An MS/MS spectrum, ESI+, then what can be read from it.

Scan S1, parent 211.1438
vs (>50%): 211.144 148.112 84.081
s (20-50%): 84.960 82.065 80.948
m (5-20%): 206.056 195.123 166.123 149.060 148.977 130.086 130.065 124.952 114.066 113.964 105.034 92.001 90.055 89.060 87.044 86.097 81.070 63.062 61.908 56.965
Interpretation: Ion formula C11H19N2O2+; adduct and structure open. (p = 0.95). Elutes at 49 s.
